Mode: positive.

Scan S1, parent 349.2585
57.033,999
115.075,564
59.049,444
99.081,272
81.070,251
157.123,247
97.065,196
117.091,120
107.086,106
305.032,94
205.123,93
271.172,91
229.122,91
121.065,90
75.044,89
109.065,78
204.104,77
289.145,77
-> The ion is C18H37O6+. Estimated probability 0.99. Retention 13.5 min.
Fragment ions: 57.033 C3H5O+; 59.049 C3H7O+; 75.044 C3H7O2+; 81.070 C6H9+; 97.065 C6H9O+; 99.081 C6H11O+; 107.086 C8H11+; 109.065 C7H9O+; 115.075 C6H11O2+; 117.091 C6H13O2+; 121.065 C8H9O+; 157.123 C9H17O2+

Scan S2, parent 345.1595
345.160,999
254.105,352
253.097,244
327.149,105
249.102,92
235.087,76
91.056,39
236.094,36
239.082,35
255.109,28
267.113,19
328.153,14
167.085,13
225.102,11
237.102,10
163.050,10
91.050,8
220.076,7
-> Likely formula C22H20N2O2 ([M+H]+, ion C22H21N2O2+). Estimated probability 0.90. Retention 14.2 min.
Fragment ions: 235.087 C15H11N2O+; 236.094 C15H12N2O+•; 239.082 C14H11N2O2+; 249.102 C16H13N2O+ loss of C6H8O; 253.097 C15H13N2O2+ loss of C7H8; 254.105 C15H14N2O2+•; 267.113 C16H15N2O2+ loss of C6H6; 327.149 C22H19N2O+ loss of H2O; 345.160 C22H21N2O2+ precursor

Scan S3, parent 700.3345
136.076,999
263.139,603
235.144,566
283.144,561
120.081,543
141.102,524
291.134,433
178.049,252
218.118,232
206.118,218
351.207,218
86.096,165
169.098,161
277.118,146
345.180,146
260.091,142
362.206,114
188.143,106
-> Likely formula C38H45N5O8 ([M+H]+, ion C38H46N5O8+). Estimated probability 0.98. Retention 14.4 min.
Fragment ions: 86.096 C5H12N+; 120.081 C8H10N+; 136.076 C8H10NO+; 141.102 C7H13N2O+; 169.098 C8H13N2O2+; 178.049 C9H8NO3+; 188.143 C13H18N+; 206.118 C12H16NO2+; 218.118 C13H16NO2+; 235.144 C13H19N2O2+; 260.091 C14H14NO4+; 263.139 C14H19N2O3+; 277.118 C14H17N2O4+; 283.144 C17H19N2O2+; 291.134 C15H19N2O4+; 345.180 C19H25N2O4+; 351.207 C22H27N2O2+; 362.206 C19H28N3O4+

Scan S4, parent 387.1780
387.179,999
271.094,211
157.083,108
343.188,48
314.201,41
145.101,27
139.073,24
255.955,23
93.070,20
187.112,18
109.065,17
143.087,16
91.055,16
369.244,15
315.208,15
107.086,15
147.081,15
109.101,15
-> Likely formula C20H28O6 ([M+Na]+, ion C20H28NaO6+). Estimated probability 0.91. Retention 14.7 min.
Fragment ions: 91.055 C7H7+; 93.070 C7H9+; 107.086 C8H11+; 109.065 C7H9O+; 109.101 C8H13+; 139.073 C6H12NaO2+; 145.101 C11H13+; 147.081 C10H11O+; 157.083 C6H14NaO3+; 187.112 C13H15O+; 271.094 C14H16NaO4+; 343.188 C19H28NaO4+ loss of CO2; 387.179 C20H28NaO6+ precursor

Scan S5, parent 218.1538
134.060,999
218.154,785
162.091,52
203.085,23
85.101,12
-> The ion is C14H20NO+. Estimated probability 0.99. Retention 14.8 min.
Fragment ions: 134.060 C8H8NO+ loss of C6H12; 162.091 C10H12NO+ loss of C4H8; 218.154 C14H20NO+ precursor

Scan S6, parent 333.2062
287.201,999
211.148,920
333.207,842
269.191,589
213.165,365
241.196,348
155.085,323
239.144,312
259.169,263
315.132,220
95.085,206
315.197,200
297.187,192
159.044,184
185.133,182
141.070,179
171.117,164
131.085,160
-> The ion is C20H29O4+. Estimated probability 1.00. Retention 14.9 min.
Fragment ions: 95.085 C7H11+; 131.085 C10H11+; 141.070 C11H9+; 155.085 C12H11+; 159.044 C10H7O2+; 171.117 C13H15+; 185.133 C14H17+; 211.148 C16H19+; 239.144 C17H19O+ loss of C3H10O3; 241.196 C18H25+ loss of C2H4O4; 259.169 C17H23O2+ loss of C3H6O2; 269.191 C19H25O+ loss of CH2O2 + H2O; 287.201 C19H27O2+ loss of CH2O2; 333.207 C20H29O4+ precursor

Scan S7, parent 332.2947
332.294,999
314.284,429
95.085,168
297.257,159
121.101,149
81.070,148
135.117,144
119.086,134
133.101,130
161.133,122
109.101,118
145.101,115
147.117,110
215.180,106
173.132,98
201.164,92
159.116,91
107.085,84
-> The ion is C22H38NO+. Estimated probability 1.00. Retention 15.0 min.
Fragment ions: 81.070 C6H9+; 95.085 C7H11+; 107.085 C8H11+; 109.101 C8H13+; 119.086 C9H11+; 121.101 C9H13+; 133.101 C10H13+; 135.117 C10H15+; 145.101 C11H13+; 147.117 C11H15+; 159.116 C12H15+; 161.133 C12H17+; 173.132 C13H17+; 201.164 C15H21+; 215.180 C16H23+; 297.257 C22H33+ loss of H2O + NH3; 314.284 C22H36N+ loss of H2O; 332.294 C22H38NO+ precursor

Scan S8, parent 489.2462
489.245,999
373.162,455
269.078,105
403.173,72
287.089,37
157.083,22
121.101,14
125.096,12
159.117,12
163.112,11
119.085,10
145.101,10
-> Likely formula C25H38O8 ([M+Na]+, ion C25H38NaO8+). Estimated probability 0.98. Retention 15.5 min.
Fragment ions: 157.083 C6H14NaO3+; 269.078 C14H14NaO4+; 287.089 C14H16NaO5+; 373.162 C19H26NaO6+; 403.173 C20H28NaO7+ loss of C5H10O; 489.245 C25H38NaO8+ precursor

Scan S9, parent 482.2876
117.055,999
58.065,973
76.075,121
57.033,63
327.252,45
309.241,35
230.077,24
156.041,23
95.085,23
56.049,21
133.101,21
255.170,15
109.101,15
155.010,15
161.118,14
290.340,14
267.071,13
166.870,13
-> Likely formula C22H44NO8P ([M+H]+, ion C22H45NO8P+). Class: Glycerophospholipids. Estimated probability 0.91. Retention 15.5 min.
Fragment ions: 57.033 C3H5O+; 58.065 C3H8N+; 76.075 C3H10NO+; 117.055 C5H9O3+; 327.252 C19H35O4+

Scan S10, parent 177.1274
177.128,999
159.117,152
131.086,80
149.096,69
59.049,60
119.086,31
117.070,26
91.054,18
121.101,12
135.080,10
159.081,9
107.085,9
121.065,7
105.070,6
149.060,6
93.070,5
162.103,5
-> Likely formula C12H16O ([M+H]+, ion C12H17O+). Estimated probability 0.82. Retention 15.8 min.
Fragment ions: 59.049 C3H7O+; 91.054 C7H7+ loss of C5H10O; 105.070 C8H9+ loss of C4H8O; 107.085 C8H11+ loss of C4H6O; 117.070 C9H9+ loss of C3H8O; 119.086 C9H11+ loss of C3H6O; 121.065 C8H9O+ loss of C4H8; 121.101 C9H13+ loss of C3H4O; 131.086 C10H11+ loss of C2H6O; 135.080 C9H11O+ loss of C3H6; 149.096 C10H13O+ loss of C2H4; 159.117 C12H15+ loss of H2O; 177.128 C12H17O+ precursor

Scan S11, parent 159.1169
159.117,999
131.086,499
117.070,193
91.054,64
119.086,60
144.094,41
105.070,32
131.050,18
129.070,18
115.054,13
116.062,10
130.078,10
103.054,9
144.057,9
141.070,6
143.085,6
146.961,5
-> The ion is C12H15+. Estimated probability 1.00. Possibly an in-source product of S10. Retention 15.8 min.
Fragment ions: 91.054 C7H7+ loss of C5H8; 105.070 C8H9+ loss of C4H6; 117.070 C9H9+ loss of C3H6; 119.086 C9H11+ loss of C3H4; 131.086 C10H11+ loss of C2H4; 159.117 C12H15+ precursor

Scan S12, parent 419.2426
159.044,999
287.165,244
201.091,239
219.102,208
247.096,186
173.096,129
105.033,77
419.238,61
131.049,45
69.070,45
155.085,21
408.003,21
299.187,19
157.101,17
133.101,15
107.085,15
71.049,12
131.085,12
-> Tentative composition C24H35O6+. Estimated probability 0.64. Retention 16.0 min.
Fragment ions: 69.070 C5H9+; 105.033 C7H5O+; 131.049 C9H7O+; 159.044 C10H7O2+; 173.096 C12H13O+; 201.091 C13H13O2+; 219.102 C13H15O3+; 247.096 C14H15O4+; 287.165 C18H23O3+; 419.238 C24H35O6+ precursor

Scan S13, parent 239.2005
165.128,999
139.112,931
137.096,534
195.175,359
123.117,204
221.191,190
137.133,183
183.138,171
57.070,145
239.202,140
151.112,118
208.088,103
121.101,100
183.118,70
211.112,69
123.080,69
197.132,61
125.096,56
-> The ion is C15H27O2+. Estimated probability 1.00. Retention 16.8 min.
Fragment ions: 57.070 C4H9+; 121.101 C9H13+; 123.080 C8H11O+; 123.117 C9H15+; 125.096 C8H13O+; 137.096 C9H13O+; 137.133 C10H17+; 139.112 C9H15O+; 151.112 C10H15O+ loss of C5H12O; 165.128 C11H17O+ loss of C4H10O; 183.138 C11H19O2+ loss of C4H8; 195.175 C13H23O+ loss of C2H4O; 221.191 C15H25O+ loss of H2O; 239.202 C15H27O2+ precursor

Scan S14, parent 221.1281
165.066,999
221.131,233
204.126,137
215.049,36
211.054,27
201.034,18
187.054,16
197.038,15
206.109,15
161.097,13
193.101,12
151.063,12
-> The ion is C12H17N2O2+. Estimated probability 0.91. Retention 17.0 min.
Candidates for C12H16N2O2 [M+H]+, with the chance of each: 0.13 2,2,4-trimethyl-6-nitro-3,4-dihydro-1H-quinoline, CC1CC(C)(C)Nc2ccc([N+](=O)[O-])cc21; 0.87 not listed
Fragment ions: 165.066 C8H9N2O2+ loss of C4H8; 204.126 C12H16N2O+•; 221.131 C12H17N2O2+ precursor

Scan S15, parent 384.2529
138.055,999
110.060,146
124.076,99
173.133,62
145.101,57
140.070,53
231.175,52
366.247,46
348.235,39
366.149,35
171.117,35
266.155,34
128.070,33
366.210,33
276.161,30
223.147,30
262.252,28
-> The ion is C24H34NO3+. Estimated probability 1.00. Retention 17.0 min.
Fragment ions: 110.060 C6H8NO+; 124.076 C7H10NO+; 138.055 C7H8NO2+; 140.070 C7H10NO2+; 145.101 C11H13+; 173.133 C13H17+

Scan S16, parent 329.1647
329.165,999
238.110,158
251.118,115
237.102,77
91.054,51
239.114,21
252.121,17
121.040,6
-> Likely formula C22H20N2O ([M+H]+, ion C22H21N2O+). Estimated probability 0.89. Retention 17.1 min.
Fragment ions: 91.054 C7H7+; 237.102 C15H13N2O+ loss of C7H8; 238.110 C15H14N2O+•; 251.118 C16H15N2O+ loss of C6H6; 329.165 C22H21N2O+ precursor

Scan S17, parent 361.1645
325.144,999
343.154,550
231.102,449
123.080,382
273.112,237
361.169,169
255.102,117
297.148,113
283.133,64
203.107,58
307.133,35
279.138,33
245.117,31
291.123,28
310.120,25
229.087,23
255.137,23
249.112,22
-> The ion is C20H25O6+. Possibly formed in the source. Estimated probability 1.00. Retention 17.1 min.
Fragment ions: 123.080 C8H11O+; 203.107 C13H15O2+; 231.102 C14H15O3+; 255.102 C16H15O3+; 273.112 C16H17O4+ loss of C4H8O2; 283.133 C18H19O3+ loss of C2H6O3; 297.148 C19H21O3+ loss of CH2O2 + H2O; 325.144 C20H21O4+ loss of 2 H2O; 343.154 C20H23O5+ loss of H2O; 361.169 C20H25O6+ precursor

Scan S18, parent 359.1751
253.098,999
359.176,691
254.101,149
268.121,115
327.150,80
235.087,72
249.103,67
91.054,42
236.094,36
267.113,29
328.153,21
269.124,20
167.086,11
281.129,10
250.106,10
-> Likely formula C23H22N2O2 ([M+H]+, ion C23H23N2O2+). Estimated probability 0.88. Retention 17.2 min.
Fragment ions: 91.054 C7H7+; 235.087 C15H11N2O+; 249.103 C16H13N2O+; 253.098 C15H13N2O2+; 268.121 C16H16N2O2+•; 327.150 C22H19N2O+ loss of CH4O; 359.176 C23H23N2O2+ precursor

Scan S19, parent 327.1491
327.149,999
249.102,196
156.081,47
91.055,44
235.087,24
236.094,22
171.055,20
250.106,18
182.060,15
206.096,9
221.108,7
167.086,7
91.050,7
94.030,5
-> Likely formula C22H18N2O ([M+H]+, ion C22H19N2O+). Estimated probability 0.96. Retention 17.5 min.
Fragment ions: 156.081 C11H10N+; 171.055 C10H7N2O+; 182.060 C12H8NO+; 206.096 C15H12N+; 235.087 C15H11N2O+ loss of C7H8; 236.094 C15H12N2O+•; 249.102 C16H13N2O+ loss of C6H6; 327.149 C22H19N2O+ precursor

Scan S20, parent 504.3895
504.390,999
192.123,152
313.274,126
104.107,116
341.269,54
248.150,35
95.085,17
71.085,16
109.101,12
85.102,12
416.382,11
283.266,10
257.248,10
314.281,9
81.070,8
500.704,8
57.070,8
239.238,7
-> Formula only (level 4): ion C27H54NO7+; adduct uncertain. Retention 17.6 min.
Fragment ions: 57.070 C4H9+; 71.085 C5H11+; 81.070 C6H9+; 85.102 C6H13+; 95.085 C7H11+; 109.101 C8H13+; 192.123 C8H18NO4+; 239.238 C16H31O+; 248.150 C11H22NO5+; 257.248 C16H33O2+; 313.274 C19H37O3+; 341.269 C20H37O4+; 504.390 C27H54NO7+ precursor

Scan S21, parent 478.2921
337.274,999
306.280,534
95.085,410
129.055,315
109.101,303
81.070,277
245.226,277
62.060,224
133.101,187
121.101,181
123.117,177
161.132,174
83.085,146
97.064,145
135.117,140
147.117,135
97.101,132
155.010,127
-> Fragments are those of a lysophosphatidylethanolamine. Mass fits LPE 18:2, C23H44NO7P, as [M+H]+. Retention 17.9 min.
Fragment ions: 62.060 C2H8NO+; 81.070 C6H9+; 83.085 C6H11+; 95.085 C7H11+; 97.064 C6H9O+; 97.101 C7H13+; 109.101 C8H13+; 121.101 C9H13+; 123.117 C9H15+; 129.055 C6H9O3+; 133.101 C10H13+; 135.117 C10H15+; 147.117 C11H15+; 155.010 C3H8O5P+; 161.132 C12H17+; 245.226 C18H29+; 306.280 C20H36NO+; 337.274 C21H37O3+

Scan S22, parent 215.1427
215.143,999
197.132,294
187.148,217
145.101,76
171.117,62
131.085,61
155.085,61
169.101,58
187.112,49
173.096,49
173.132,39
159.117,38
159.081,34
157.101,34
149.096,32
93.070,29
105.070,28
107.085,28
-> The ion is C15H19O+. Estimated probability 1.00. Retention 18.0 min.
Fragment ions: 93.070 C7H9+; 105.070 C8H9+; 107.085 C8H11+; 131.085 C10H11+ loss of C5H8O; 145.101 C11H13+ loss of C4H6O; 149.096 C10H13O+ loss of C5H6; 155.085 C12H11+ loss of C3H8O; 157.101 C12H13+ loss of C3H6O; 159.081 C11H11O+ loss of C4H8; 159.117 C12H15+ loss of C3H4O; 169.101 C13H13+ loss of C2H6O; 171.117 C13H15+ loss of C2H4O; 173.096 C12H13O+ loss of C3H6; 173.132 C13H17+ loss of C2H2O; 187.112 C13H15O+ loss of C2H4; 187.148 C14H19+ loss of CO; 197.132 C15H17+ loss of H2O; 215.143 C15H19O+ precursor

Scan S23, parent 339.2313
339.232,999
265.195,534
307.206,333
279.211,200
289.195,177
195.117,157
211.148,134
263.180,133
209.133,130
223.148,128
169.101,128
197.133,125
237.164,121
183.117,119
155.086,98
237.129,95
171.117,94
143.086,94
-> The ion is C23H31O2+. Estimated probability 0.99. Retention 18.0 min.
Fragment ions: 143.086 C11H11+; 155.086 C12H11+; 169.101 C13H13+; 171.117 C13H15+; 183.117 C14H15+; 195.117 C15H15+; 197.133 C15H17+; 209.133 C16H17+; 211.148 C16H19+; 223.148 C17H19+; 237.164 C18H21+; 263.180 C20H23+ loss of C3H8O2; 265.195 C20H25+ loss of C3H6O2; 279.211 C21H27+ loss of C2H4O2; 289.195 C22H25+ loss of CH6O2; 307.206 C22H27O+ loss of CH4O; 339.232 C23H31O2+ precursor

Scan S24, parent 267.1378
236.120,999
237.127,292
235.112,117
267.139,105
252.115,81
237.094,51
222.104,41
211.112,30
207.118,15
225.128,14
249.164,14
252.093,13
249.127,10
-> Likely formula C18H18O2 ([M+H]+, ion C18H19O2+). Estimated probability 0.86. Retention 18.9 min.
Fragment ions: 235.112 C17H15O+ loss of CH4O; 236.120 C17H16O+•; 237.127 C17H17O+ loss of CH2O; 267.139 C18H19O2+ precursor

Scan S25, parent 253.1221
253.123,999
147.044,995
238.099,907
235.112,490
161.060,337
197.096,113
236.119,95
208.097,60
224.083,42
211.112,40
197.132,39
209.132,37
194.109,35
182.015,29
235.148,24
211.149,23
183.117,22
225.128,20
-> The ion is C17H17O2+. Estimated probability 0.99. Retention 19.0 min.
Fragment ions: 147.044 C9H7O2+; 161.060 C10H9O2+ loss of C7H8; 197.096 C14H13O+ loss of C3H4O; 211.112 C15H15O+ loss of C2H2O; 235.112 C17H15O+ loss of H2O; 238.099 C16H14O2+•; 253.123 C17H17O2+ precursor

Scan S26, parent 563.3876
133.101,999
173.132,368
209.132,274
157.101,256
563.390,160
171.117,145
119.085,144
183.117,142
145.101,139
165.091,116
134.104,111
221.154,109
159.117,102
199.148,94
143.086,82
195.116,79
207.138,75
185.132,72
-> Likely formula C40H50O2 ([M+H]+, ion C40H51O2+). Class: Prenol lipids. Estimated probability 0.92. Retention 19.2 min.
Fragment ions: 119.085 C9H11+; 133.101 C10H13+; 143.086 C11H11+; 145.101 C11H13+; 157.101 C12H13+; 159.117 C12H15+; 165.091 C10H13O2+; 171.117 C13H15+; 173.132 C13H17+; 183.117 C14H15+; 185.132 C14H17+; 195.116 C15H15+; 199.148 C15H19+; 207.138 C13H19O2+; 209.132 C16H17+; 221.154 C14H21O2+; 563.390 C40H51O2+ precursor

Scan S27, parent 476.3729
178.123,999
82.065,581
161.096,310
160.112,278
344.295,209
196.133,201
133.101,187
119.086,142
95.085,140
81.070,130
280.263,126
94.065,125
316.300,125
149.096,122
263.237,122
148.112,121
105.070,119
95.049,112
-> Tentative composition C29H50NO4+. Estimated probability 0.78. Retention 19.3 min.
Fragment ions: 81.070 C6H9+; 82.065 C5H8N+; 94.065 C6H8N+; 95.049 C6H7O+; 95.085 C7H11+; 105.070 C8H9+; 119.086 C9H11+; 133.101 C10H13+; 148.112 C10H14N+; 149.096 C10H13O+; 160.112 C11H14N+; 161.096 C11H13O+; 178.123 C11H16NO+; 196.133 C11H18NO2+; 263.237 C18H31O+; 280.263 C18H34NO+; 316.300 C22H38N+; 344.295 C23H38NO+

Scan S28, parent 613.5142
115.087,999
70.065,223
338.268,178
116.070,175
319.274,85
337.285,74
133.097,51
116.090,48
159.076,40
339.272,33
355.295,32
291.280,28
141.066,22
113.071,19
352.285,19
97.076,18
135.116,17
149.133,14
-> Likely formula C35H68N2O6 ([M+H]+, ion C35H69N2O6+). Class: Carboxylic acids and derivatives. Estimated probability 0.98. Retention 19.5 min.
Candidates for C35H68N2O6 [M+H]+, with the chance of each: 0.13 CC(C)CCCCCCCCCC(O)CC(=O)OC(CCCCCCCCCC(C)C)CC(=O)NC(CCCN)C(=O)O (in silico); 0.87 not listed
Fragment ions: 70.065 C4H8N+; 115.087 C5H11N2O+; 116.070 C5H10NO2+; 133.097 C5H13N2O2+; 319.274 C20H35N2O+; 337.285 C20H37N2O2+; 338.268 C20H36NO3+

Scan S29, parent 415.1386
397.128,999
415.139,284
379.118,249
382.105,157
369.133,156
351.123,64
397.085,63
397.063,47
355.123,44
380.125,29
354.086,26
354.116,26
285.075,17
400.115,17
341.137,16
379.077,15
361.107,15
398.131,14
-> Likely formula C22H22O8 ([M+H]+, ion C22H23O8+). Estimated probability 0.96. Retention 19.6 min.
Fragment ions: 351.123 C21H19O5+ loss of CH2O2 + H2O; 369.133 C21H21O6+ loss of CH2O2; 379.118 C22H19O6+ loss of 2 H2O; 382.105 C21H18O7+•; 397.128 C22H21O7+ loss of H2O; 415.139 C22H23O8+ precursor

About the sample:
Source given for the study: environmental samples
MS platform: Q Exactive
Preparation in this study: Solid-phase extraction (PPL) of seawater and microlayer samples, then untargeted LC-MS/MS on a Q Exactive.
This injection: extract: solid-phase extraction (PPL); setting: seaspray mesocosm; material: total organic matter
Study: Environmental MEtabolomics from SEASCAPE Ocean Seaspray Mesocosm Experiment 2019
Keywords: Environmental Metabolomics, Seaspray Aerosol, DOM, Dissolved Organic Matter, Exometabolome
